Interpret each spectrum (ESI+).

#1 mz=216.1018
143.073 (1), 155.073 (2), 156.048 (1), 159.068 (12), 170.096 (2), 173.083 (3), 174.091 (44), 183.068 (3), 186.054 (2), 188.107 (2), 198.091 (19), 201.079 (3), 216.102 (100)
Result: C13H14NO2+; most likely C13H13NO2 as [M+H]+. No structure assigned. It comes off at 1.7 min.
Fragment ions: 159.068 C10H9NO+•; 170.096 C12H12N+ (CH2O2 lost); 174.091 C11H12NO+ (C2H2O lost); 188.107 C12H14NO+ (CO lost); 198.091 C13H12NO+ (H2O lost); 216.102 C13H14NO2+ (precursor)

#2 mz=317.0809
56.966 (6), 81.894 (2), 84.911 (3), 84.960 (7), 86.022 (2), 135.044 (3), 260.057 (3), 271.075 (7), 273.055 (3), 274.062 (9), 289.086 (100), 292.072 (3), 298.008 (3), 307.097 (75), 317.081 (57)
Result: Composition C20H13O4+; not identified further. It comes off at 1.8 min.
Fragment ions: 271.075 C19H11O2+ (CH2O2 lost); 289.086 C19H13O3+ (CO lost); 317.081 C20H13O4+ (precursor)

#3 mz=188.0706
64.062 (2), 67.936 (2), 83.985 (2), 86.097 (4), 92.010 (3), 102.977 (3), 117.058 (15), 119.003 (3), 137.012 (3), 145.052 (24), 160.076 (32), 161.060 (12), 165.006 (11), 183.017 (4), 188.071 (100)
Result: Composition C11H10NO2+; not identified further. May be an in-source fragment. It comes off at 1.8 min.
Fragment ions: 117.058 C8H7N+•; 145.052 C9H7NO+•; 160.076 C10H10NO+ (CO lost); 161.060 C10H9O2+ (HCN lost); 188.071 C11H10NO2+ (precursor)

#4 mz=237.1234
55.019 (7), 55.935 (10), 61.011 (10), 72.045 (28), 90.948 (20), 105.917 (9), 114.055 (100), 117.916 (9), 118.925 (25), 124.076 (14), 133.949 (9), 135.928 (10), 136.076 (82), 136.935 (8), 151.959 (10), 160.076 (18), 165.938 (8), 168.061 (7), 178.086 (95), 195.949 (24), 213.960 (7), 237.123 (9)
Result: C12H17N2O3+; most likely C12H16N2O3 as [M+H]+. No structure assigned. It comes off at 1.9 min.
Ranked candidates for C12H16N2O3 [M+H]+: N1-Acetyl-5-methoxykynuramine, COc1ccc(N)c(C(=O)CCNC(C)=O)c1 (38%); other (62%)
Fragment ions: 55.019 C3H3O+ (C9H14N2O2 lost); 72.045 C3H6NO+ (C9H11NO2 lost); 114.055 C5H8NO2+ (C7H9NO lost); 124.076 C7H10NO+ (C5H7NO2 lost); 136.076 C8H10NO+ (C4H7NO2 lost); 160.076 C10H10NO+ (C2H7NO2 lost); 178.086 C10H12NO2+ (C2H5NO lost); 237.123 C12H17N2O3+ (precursor)

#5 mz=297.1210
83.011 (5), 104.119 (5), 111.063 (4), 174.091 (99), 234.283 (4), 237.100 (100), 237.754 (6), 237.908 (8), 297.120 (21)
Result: Composition C15H18N2NaO3+; not identified further. It comes off at 2.6 min.
Fragment ions: 83.011 C2H4NaO2+; 174.091 C11H12NO+ (C4H6NNaO2 lost); 237.100 C13H14N2NaO+ (C2H4O2 lost); 297.120 C15H18N2NaO3+ (precursor)

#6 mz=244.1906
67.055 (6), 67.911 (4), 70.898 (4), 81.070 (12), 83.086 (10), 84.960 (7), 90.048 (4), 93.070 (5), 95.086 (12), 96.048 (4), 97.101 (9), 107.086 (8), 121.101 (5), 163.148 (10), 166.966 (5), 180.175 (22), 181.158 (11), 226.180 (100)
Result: C13H26NO3+; most likely C13H25NO3 as [M+H]+. No structure assigned. Likely class: Fatty Acyls. It comes off at 2.7 min.
Ranked candidates for C13H25NO3 [M+H]+: 13-amino-13-oxotridecanoic acid, NC(=O)CCCCCCCCCCCC(=O)O (in silico) (21%); other (79%)
Fragment ions: 67.055 C5H7+ (C8H19NO3 lost); 81.070 C6H9+ (C7H17NO3 lost); 83.086 C6H11+ (C7H15NO3 lost); 93.070 C7H9+ (C6H17NO3 lost); 95.086 C7H11+ (C6H15NO3 lost); 97.101 C7H13+ (C6H13NO3 lost); 107.086 C8H11+ (C5H15NO3 lost); 121.101 C9H13+ (C4H13NO3 lost); 163.148 C12H19+ (CH7NO3 lost); 180.175 C12H22N+ (CH2O2 + H2O lost); 181.158 C12H21O+ (CH5NO2 lost); 226.180 C13H24NO2+ (H2O lost)

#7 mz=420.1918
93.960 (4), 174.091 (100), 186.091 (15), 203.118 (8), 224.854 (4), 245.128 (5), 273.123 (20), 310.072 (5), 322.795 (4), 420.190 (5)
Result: C24H26N3O4+; most likely C24H25N3O4 as [M+H]+. No structure assigned. It comes off at 2.7 min.
Fragment ions: 174.091 C11H12NO+; 186.091 C12H12NO+; 203.118 C12H15N2O+; 245.128 C14H17N2O2+ (C10H9NO2 lost); 273.123 C15H17N2O3+ (C9H9NO lost); 420.190 C24H26N3O4+ (precursor)

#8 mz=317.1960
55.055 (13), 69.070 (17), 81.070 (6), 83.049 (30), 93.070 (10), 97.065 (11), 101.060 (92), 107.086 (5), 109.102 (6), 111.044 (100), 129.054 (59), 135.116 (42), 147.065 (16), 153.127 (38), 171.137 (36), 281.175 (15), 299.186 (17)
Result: C16H29O6+; most likely C16H28O6 as [M+H]+. No structure assigned. It comes off at 3.1 min.
Fragment ions: 55.055 C4H7+; 69.070 C5H9+; 81.070 C6H9+; 83.049 C5H7O+; 93.070 C7H9+; 97.065 C6H9O+; 101.060 C5H9O2+; 107.086 C8H11+; 109.102 C8H13+; 111.044 C6H7O2+; 129.054 C6H9O3+ (C10H20O3 lost); 135.116 C10H15+ (C6H14O6 lost); 147.065 C6H11O4+ (C10H18O2 lost); 153.127 C10H17O+ (C6H12O5 lost); 171.137 C10H19O2+ (C6H10O4 lost); 281.175 C16H25O4+ (2 H2O lost); 299.186 C16H27O5+ (H2O lost)

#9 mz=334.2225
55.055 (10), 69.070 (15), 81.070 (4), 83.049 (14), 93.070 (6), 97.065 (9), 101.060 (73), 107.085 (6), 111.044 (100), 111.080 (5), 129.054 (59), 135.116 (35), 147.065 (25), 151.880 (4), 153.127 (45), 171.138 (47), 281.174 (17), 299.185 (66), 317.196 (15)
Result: C16H32NO6+; most likely C16H28O6 as [M+NH4]+. No structure assigned. It comes off at 3.1 min.
Ranked candidates for C16H28O6 [M+NH4]+: O=C(O)CCCCCCCCCOC(=O)CCCCC(=O)O (in silico) (17%); other (83%)
Fragment ions: 55.055 C4H7+; 69.070 C5H9+; 81.070 C6H9+; 83.049 C5H7O+; 93.070 C7H9+; 97.065 C6H9O+; 101.060 C5H9O2+; 107.085 C8H11+; 111.044 C6H7O2+; 111.080 C7H11O+; 129.054 C6H9O3+; 135.116 C10H15+ (C6H17NO6 lost); 147.065 C6H11O4+ (C10H21NO2 lost); 153.127 C10H17O+ (C6H15NO5 lost); 171.138 C10H19O2+ (C6H13NO4 lost); 281.174 C16H25O4+ (2 H2O + NH3 lost); 299.185 C16H27O5+ (H2O + NH3 lost); 317.196 C16H29O6+ (NH3 lost)

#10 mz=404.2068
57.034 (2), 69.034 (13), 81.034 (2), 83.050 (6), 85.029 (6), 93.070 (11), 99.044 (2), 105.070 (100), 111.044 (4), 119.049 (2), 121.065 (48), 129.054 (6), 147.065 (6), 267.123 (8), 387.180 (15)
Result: C22H30NO6+; most likely C22H26O6 as [M+NH4]+. No structure assigned. It comes off at 3.4 min.
Ranked candidates for C22H26O6 [M+NH4]+: Cc1ccc(C2OC3COC(c4ccc(C)cc4)OC3C(C(O)CO)O2)cc1 (47%); Cc1ccc(C2OCC(C(O)C(O)C3COC(c4ccc(C)cc4)O3)O2)cc1 (9%); Cc1ccccc1C1OC2COC(c3ccccc3C)OC2C(C(O)CO)O1 (4%); Cc1ccc(C2OCC(C3OC(c4ccc(C)cc4)OC3C(O)CO)O2)cc1 (3%); other (37%)
Fragment ions: 69.034 C4H5O+; 83.050 C5H7O+; 85.029 C4H5O2+; 93.070 C7H9+; 105.070 C8H9+; 121.065 C8H9O+; 129.054 C6H9O3+; 147.065 C6H11O4+; 267.123 C14H19O5+ (C8H11NO lost); 387.180 C22H27O6+ (NH3 lost)

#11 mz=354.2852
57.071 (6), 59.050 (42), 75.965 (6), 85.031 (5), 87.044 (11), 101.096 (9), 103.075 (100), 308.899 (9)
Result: C17H40NO6+; most likely C17H36O6 as [M+NH4]+. No structure assigned. Likely class: Organooxygen compounds. It comes off at 4.0 min.
Ranked candidates for C17H36O6 [M+NH4]+: CCCCOCCOCCOCOCCOCCOCCCC (42%); other (58%)
Fragment ions: 57.071 C4H9+; 59.050 C3H7O+; 87.044 C4H7O2+; 101.096 C6H13O+; 103.075 C5H11O2+

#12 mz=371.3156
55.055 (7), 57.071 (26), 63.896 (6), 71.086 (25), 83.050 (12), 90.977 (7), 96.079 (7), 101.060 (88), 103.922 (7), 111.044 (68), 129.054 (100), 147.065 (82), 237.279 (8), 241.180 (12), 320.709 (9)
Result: Level 2: Di(2-ethylhexyl) adipate | C22H42O4 | [M+H]+ | CCCCC(CC)COC(=O)CCCCC(=O)OCC(CC)CCCC Isomers are not excluded. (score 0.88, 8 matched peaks). It comes off at 6.8 min.
Fragment ions: 55.055 C4H7+; 57.071 C4H9+; 71.086 C5H11+; 83.050 C5H7O+; 101.060 C5H9O2+; 111.044 C6H7O2+; 129.054 C6H9O3+; 147.065 C6H11O4+

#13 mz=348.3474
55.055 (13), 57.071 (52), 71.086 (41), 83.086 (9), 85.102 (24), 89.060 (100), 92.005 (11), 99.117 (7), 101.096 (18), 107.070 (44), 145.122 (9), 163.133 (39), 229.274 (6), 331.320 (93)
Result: C20H46NO3+; most likely C20H42O3 as [M+NH4]+. No structure assigned. Likely class: Organooxygen compounds. It comes off at 6.9 min.
Ranked candidates for C20H42O3 [M+NH4]+: 1-[2-(2-butoxyethoxy)ethoxy]dodecane, CCCCCCCCCCCCOCCOCCOCCCC (44%); other (56%)
Fragment ions: 55.055 C4H7+; 57.071 C4H9+; 71.086 C5H11+; 83.086 C6H11+; 85.102 C6H13+; 99.117 C7H15+; 101.096 C6H13O+; 107.070 C4H11O3+; 145.122 C8H17O2+; 163.133 C8H19O3+ (C12H27N lost); 331.320 C20H43O3+ (NH3 lost)

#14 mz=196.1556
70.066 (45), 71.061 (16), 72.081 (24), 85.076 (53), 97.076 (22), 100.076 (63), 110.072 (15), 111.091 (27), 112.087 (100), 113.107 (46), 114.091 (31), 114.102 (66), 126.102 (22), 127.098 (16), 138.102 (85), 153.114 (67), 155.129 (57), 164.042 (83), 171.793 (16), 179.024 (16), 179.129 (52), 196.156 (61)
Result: Composition C9H18N5+; not identified further. It comes off at 6.9 min.
Fragment ions: 70.066 C4H8N+ (C5H10N4 lost); 71.061 C3H7N2+ (C6H11N3 lost); 72.081 C4H10N+ (C5H8N4 lost); 85.076 C4H9N2+ (C5H9N3 lost); 97.076 C5H9N2+ (C4H9N3 lost); 110.072 C5H8N3+ (C4H10N2 lost); 111.091 C6H11N2+ (C3H7N3 lost); 112.087 C5H10N3+ (C4H8N2 lost); 113.107 C6H13N2+ (C3H5N3 lost); 114.102 C5H12N3+ (C4H6N2 lost); 126.102 C6H12N3+ (C3H6N2 lost); 127.098 C5H11N4+ (C4H7N lost); 138.102 C7H12N3+ (C2H6N2 lost); 153.114 C7H13N4+ (C2H5N lost); 155.129 C7H15N4+ (C2H3N lost); 179.129 C9H15N4+ (NH3 lost); 196.156 C9H18N5+ (precursor)

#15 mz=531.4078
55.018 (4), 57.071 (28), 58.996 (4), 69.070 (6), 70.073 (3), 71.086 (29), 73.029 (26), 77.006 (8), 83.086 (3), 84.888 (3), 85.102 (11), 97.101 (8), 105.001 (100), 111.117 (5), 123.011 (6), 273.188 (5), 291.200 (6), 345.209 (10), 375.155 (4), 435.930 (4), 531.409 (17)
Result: [M+H]+ of C30H58O5S; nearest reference CCCCCCCCCCCCOC(=O)CCSCCC(=O)OCCCCCCC(O)CCCCC, or a close isomer. Branching and double-bond position are not determined by this spectrum. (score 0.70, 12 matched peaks). It comes off at 7.5 min.
Fragment ions: 71.086 C5H11+; 73.029 C3H5O2+; 77.006 C2H5OS+; 83.086 C6H11+; 85.102 C6H13+; 97.101 C7H13+; 105.001 C3H5O2S+; 111.117 C8H15+; 123.011 C3H7O3S+; 273.188 C15H29O2S+; 291.200 C15H31O3S+; 345.209 C18H33O4S+ (C12H26O lost); 531.409 C30H59O5S+ (precursor)

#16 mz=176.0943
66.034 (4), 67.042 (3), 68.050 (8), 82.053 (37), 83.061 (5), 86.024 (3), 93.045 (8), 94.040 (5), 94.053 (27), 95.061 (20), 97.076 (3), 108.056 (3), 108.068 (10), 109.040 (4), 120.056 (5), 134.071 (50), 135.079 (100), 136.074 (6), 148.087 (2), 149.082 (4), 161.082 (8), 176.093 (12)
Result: Composition C8H10N5+; not identified further. It comes off at 7.7 min.
Fragment ions: 68.050 C4H6N+ (C4H4N4 lost); 83.061 C4H7N2+ (C4H3N3 lost); 93.045 C5H5N2+ (C3H5N3 lost); 94.040 C4H4N3+ (C4H6N2 lost); 94.053 C5H6N2+•; 95.061 C5H7N2+ (C3H3N3 lost); 120.056 C6H6N3+ (C2H4N2 lost); 134.071 C7H8N3+ (CH2N2 lost); 135.079 C7H9N3+•; 176.093 C8H10N5+ (precursor)

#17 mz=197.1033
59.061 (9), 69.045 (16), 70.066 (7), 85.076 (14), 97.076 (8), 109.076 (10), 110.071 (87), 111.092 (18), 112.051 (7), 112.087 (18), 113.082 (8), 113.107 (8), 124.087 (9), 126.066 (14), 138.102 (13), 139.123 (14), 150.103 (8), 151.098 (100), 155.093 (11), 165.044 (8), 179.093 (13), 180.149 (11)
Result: Composition C8H13N4O2+; not identified further. It comes off at 7.8 min.
Fragment ions: 59.061 C2H7N2+ (C6H6N2O2 lost); 69.045 C3H5N2+ (C5H8N2O2 lost); 70.066 C4H8N+ (C4H5N3O2 lost); 85.076 C4H9N2+ (C4H4N2O2 lost); 97.076 C5H9N2+ (C3H4N2O2 lost); 109.076 C6H9N2+ (C2H4N2O2 lost); 110.071 C5H8N3+ (C3H5NO2 lost); 111.092 C6H11N2+ (C2H2N2O2 lost); 112.051 C4H6N3O+ (C4H7NO lost); 112.087 C5H10N3+ (C3H3NO2 lost); 113.082 C4H9N4+ (C4H4O2 lost); 113.107 C6H13N2+ (C2N2O2 lost); 124.087 C6H10N3+ (C2H3NO2 lost); 126.066 C5H8N3O+ (C3H5NO lost); 138.102 C7H12N3+ (CHNO2 lost); 151.098 C7H11N4+ (CH2O2 lost); 155.093 C6H11N4O+ (C2H2O lost); 179.093 C8H11N4O+ (H2O lost)

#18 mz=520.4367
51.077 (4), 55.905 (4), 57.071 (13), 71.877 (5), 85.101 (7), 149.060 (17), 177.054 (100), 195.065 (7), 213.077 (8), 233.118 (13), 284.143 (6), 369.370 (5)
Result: C32H58NO4+; most likely C32H54O4 as [M+NH4]+. No structure assigned. It comes off at 7.8 min.
Fragment ions: 57.071 C4H9+; 85.101 C6H13+; 149.060 C9H9O2+; 177.054 C10H9O3+; 195.065 C10H11O4+; 233.118 C14H17O3+

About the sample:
Mass spectrometer: LTQ Orbitrap
Preparation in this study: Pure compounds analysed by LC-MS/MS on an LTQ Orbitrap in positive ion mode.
Run details: material: pure plant-isolated natural compound; method: LTQ Orbitrap, positive mode; run type: standard
Study: MSMS-Chooser-[PF078-Stds-01]
Keywords: Natural produtcs, Plant isolated compounds, Pure compounds
